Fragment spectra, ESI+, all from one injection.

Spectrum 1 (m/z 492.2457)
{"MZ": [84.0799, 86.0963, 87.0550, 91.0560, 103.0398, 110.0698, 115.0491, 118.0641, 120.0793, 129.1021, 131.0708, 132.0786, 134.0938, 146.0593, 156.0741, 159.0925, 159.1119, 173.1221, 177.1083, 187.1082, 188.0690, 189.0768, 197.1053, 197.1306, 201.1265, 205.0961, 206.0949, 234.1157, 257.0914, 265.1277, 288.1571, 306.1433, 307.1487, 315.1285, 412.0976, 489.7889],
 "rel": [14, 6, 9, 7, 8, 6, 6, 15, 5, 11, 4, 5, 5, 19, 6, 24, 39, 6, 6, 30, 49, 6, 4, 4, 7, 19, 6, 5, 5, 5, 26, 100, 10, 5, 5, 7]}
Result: Likely formula C23H33N5O7 ([M+H]+, ion C23H34N5O7+). Observed at 2.5 min.
Assigned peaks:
  84.0799: C5H10N+
  86.0963: C5H12N+
  87.0550: C3H7N2O+
  115.0491: C4H7N2O2+
  118.0641: C8H8N+
  120.0793: C8H10N+
  129.1021: C6H13N2O+
  146.0593: C9H8NO+
  159.1119: C7H15N2O2+
  188.0690: C11H10NO2+
  189.0768: C9H9N4O+
  197.1306: C15H17+
  201.1265: C14H17O+
  205.0961: C11H13N2O2+
  206.0949: C15H12N+
  257.0914: C14H13N2O3+
  288.1571: C17H22NO3+
  306.1433: C15H20N3O4+ (C8H14N2O3 lost)
  315.1285: C12H19N4O6+ (C11H15NO lost)
Ranked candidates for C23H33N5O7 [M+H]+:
  18% CC(C)C(NC(=O)C(N)CO)C(=O)NC(C(=O)NC(Cc1c[nH]c2ccccc12)C(=O)O)C(C)O (in silico)
  82% other

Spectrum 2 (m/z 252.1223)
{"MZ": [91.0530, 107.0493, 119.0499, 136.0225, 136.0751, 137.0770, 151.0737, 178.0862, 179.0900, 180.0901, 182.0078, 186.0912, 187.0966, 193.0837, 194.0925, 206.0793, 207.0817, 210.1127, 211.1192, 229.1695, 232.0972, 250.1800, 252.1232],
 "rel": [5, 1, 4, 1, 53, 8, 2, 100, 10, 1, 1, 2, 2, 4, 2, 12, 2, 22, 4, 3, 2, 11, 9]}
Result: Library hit: CCOC(=O)C(Cc1ccc(O)cc1)NC(C)=O; C13H17NO4; [M+H]+. Compound class: Organic acids and derivatives / Carboxylic acids and derivatives. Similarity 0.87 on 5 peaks. Observed at 2.6 min.
Assigned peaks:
  136.0751: C8H10NO+ tyrosine immonium
  178.0862: C10H12NO2+ (piece *C(Cc1ccc(O)cc1)NC(C)=O)
  206.0793: C11H12NO3+ (C2H6O lost)
  210.1127: C11H16NO3+ (C2H2O lost)
  252.1232: precursor

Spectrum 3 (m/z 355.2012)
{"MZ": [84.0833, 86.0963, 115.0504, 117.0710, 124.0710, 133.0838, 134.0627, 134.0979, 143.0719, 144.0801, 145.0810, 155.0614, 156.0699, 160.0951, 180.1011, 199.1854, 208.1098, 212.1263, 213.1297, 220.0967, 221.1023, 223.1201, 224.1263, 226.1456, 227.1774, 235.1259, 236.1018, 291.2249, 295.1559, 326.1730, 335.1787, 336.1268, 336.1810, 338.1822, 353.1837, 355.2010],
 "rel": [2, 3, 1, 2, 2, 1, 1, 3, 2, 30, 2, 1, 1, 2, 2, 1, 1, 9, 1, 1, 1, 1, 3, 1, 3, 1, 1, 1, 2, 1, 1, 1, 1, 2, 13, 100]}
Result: Composition C21H27N2O3+; not identified further. Observed at 2.6 min.
Assigned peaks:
  86.0963: C5H12N+
  115.0504: C4H7N2O2+
  144.0801: C10H10N+
  180.1011: C10H14NO2+ (C11H13NO lost)
  212.1263: C11H18NO3+ (C10H9N lost)
  224.1263: C12H18NO3+ (C9H9N lost)
  227.1774: C17H23+ (C4H4N2O3 lost)
  326.1730: C20H24NO3+ (CH3N lost)
  355.2010: precursor

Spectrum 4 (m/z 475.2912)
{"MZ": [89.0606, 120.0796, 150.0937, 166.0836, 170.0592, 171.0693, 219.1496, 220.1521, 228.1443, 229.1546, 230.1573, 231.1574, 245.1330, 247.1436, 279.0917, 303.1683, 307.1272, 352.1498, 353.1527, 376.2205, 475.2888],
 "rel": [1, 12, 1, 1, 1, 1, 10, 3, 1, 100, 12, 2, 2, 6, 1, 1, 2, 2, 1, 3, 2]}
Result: Composition C25H39N4O5+; not identified further. Observed at 2.7 min.
Assigned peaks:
  120.0796: C8H10N+
  229.1546: C11H21N2O3+
  247.1436: C14H19N2O2+
  475.2888: precursor

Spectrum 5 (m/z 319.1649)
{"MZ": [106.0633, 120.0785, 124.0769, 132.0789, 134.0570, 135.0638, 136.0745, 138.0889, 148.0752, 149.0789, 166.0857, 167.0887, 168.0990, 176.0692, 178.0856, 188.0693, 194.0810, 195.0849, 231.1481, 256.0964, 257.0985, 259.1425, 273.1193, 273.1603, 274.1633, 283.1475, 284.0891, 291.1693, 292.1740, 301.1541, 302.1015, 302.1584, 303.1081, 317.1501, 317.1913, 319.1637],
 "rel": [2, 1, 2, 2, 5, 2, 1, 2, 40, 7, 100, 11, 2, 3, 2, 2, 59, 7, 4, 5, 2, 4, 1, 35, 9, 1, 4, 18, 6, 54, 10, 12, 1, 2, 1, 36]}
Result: Likely formula C17H22N2O4 ([M+H]+, ion C17H23N2O4+). Observed at 2.8 min.
Assigned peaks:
  148.0752: C9H10NO+ (C8H13NO3 lost)
  166.0857: C9H12NO2+ (C8H11NO2 lost)
  194.0810: C10H12NO3+ (C7H11NO lost)
  231.1481: C14H19N2O+ (C3H4O3 lost)
  256.0964: C15H14NO3+ (C2H9NO lost)
  291.1693: C16H23N2O3+ (CO lost)
  301.1541: C17H21N2O3+ (H2O lost)
  319.1637: precursor

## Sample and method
Organism: Homo sapiens
Instrument: maXis
Study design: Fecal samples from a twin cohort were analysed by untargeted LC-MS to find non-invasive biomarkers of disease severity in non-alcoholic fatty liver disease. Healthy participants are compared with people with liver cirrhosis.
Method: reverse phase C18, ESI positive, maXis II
Extract: methanol-water (1:1)
Clinical group: healthy
Material: feces
Title: twin study
